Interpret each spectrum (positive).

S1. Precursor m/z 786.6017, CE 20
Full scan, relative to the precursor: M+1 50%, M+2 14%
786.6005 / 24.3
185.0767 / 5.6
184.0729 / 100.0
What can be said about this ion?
Ion formula C44H85NO8P+; adduct and structure open. Class: Glycerophospholipids. RT = 4.6 min.
Annotated peaks: 184.0729: C5H15NO4P+ | 786.6005: C44H85NO8P+ (precursor)

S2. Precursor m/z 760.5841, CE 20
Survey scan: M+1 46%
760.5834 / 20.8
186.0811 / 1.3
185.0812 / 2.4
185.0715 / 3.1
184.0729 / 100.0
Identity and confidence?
Ion C42H83NO8P+, likely [M+H]+ of C42H82NO8P; structure open. Class: Glycerophospholipids. RT = 4.6 min.
Annotated peaks: 184.0729: C5H15NO4P+ | 760.5834: C42H83NO8P+ (precursor)

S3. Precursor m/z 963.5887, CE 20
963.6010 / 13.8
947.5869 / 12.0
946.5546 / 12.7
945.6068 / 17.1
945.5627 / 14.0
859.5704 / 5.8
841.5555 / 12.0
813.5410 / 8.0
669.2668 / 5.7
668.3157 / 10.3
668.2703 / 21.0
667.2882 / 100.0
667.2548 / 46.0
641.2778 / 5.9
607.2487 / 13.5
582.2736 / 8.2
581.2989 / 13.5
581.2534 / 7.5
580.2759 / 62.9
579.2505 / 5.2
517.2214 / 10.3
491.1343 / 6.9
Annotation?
No confident match or formula. RT = 4.6 min

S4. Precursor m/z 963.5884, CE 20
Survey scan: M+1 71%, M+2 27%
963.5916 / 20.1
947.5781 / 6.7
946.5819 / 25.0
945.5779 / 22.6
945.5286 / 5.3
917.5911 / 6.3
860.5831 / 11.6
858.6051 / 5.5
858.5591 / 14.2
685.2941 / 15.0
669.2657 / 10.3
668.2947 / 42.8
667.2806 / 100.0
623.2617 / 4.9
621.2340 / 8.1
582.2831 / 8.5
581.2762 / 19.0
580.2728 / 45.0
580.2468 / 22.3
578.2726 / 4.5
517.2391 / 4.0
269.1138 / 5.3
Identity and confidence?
Unknown. RT = 4.6 min

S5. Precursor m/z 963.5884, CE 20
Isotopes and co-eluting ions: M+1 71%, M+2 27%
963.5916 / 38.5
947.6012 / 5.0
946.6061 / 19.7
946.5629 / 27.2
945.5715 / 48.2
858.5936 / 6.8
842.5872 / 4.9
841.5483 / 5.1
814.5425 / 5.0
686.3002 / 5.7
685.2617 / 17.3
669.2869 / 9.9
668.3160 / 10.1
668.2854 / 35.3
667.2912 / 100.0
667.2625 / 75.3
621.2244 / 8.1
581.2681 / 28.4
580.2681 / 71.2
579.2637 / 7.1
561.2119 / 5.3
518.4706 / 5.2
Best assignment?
Unknown. RT = 4.6 min

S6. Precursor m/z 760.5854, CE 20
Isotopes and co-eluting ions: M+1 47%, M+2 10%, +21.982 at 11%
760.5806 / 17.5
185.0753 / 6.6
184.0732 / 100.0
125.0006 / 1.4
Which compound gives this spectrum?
Ion C42H83NO8P+, likely [M+H]+ of C42H82NO8P; structure open. Class: Glycerophospholipids. RT = 4.6 min.
Annotated peaks: 184.0732: C5H15NO4P+ | 760.5806: C42H83NO8P+ (precursor)

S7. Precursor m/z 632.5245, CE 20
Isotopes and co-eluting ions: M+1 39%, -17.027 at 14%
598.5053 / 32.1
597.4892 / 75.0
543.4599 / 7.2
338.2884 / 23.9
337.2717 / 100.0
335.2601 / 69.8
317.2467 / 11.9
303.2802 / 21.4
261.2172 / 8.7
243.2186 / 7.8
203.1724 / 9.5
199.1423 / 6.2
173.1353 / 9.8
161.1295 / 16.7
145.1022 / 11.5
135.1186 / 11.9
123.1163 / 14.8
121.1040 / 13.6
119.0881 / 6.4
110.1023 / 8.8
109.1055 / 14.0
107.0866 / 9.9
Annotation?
Ion formula C39H70NO5+; adduct and structure open. Class: Glycerolipids. RT = 4.6 min.
Annotated peaks: 107.0866: C8H11+ | 123.1163: C9H15+ | 135.1186: C10H15+ | 145.1022: C11H13+ | 317.2467: C21H33O2+ | 335.2601: C21H35O3+ | 337.2717: C21H37O3+ | 543.4599: C39H59O+ | 597.4892: C39H65O4+

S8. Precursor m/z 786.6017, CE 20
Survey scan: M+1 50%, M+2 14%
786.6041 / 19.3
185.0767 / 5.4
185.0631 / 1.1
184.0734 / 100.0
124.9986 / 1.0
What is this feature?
Ion formula C44H85NO8P+; adduct and structure open. Class: Glycerophospholipids. RT = 4.6 min.
Annotated peaks: 184.0734: C5H15NO4P+ | 786.6041: C44H85NO8P+ (precursor)

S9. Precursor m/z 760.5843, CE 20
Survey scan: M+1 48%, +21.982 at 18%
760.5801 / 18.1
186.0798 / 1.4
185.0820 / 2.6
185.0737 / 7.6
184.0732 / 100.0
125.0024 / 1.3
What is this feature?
phosphatidylcholine; PC 34:1; C42H82NO8P; [M+H]+. RT = 4.6 min.
Annotated peaks: 184.0732: C5H15NO4P+ | 760.5801: C42H83NO8P+ (precursor)

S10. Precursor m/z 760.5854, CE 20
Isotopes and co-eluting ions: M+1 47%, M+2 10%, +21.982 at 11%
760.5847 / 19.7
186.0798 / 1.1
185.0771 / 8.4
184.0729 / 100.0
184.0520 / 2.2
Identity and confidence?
Ion C42H83NO8P+, likely [M+H]+ of C42H82NO8P; structure open. Class: Glycerophospholipids. RT = 4.6 min.
Annotated peaks: 184.0729: C5H15NO4P+ | 760.5847: C42H83NO8P+ (precursor)

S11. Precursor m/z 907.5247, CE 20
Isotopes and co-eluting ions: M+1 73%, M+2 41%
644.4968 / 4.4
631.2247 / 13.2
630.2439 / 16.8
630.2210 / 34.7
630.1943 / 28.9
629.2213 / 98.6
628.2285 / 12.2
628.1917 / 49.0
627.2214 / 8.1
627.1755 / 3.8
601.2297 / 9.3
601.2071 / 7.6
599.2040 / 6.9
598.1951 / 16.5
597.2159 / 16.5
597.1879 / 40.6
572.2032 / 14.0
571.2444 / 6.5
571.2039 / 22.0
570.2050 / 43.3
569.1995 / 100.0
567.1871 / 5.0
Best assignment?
Unassigned. RT = 4.6 min

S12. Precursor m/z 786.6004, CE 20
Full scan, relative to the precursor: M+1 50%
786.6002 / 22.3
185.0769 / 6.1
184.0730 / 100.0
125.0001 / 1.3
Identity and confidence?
Ion formula C44H85NO8P+; adduct and structure open. Class: Glycerophospholipids. RT = 4.6 min.
Annotated peaks: 184.0730: C5H15NO4P+ | 786.6002: C44H85NO8P+ (precursor)

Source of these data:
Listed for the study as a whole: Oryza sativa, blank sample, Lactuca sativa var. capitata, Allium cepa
MS platform: Waters Xevo G2 Q-Tof
Run details: cultivar: Star ray; growth med: soil (promix and vermiculite); organism: Lactuca sativa var. capitata; tissue: leaf, stem
Title: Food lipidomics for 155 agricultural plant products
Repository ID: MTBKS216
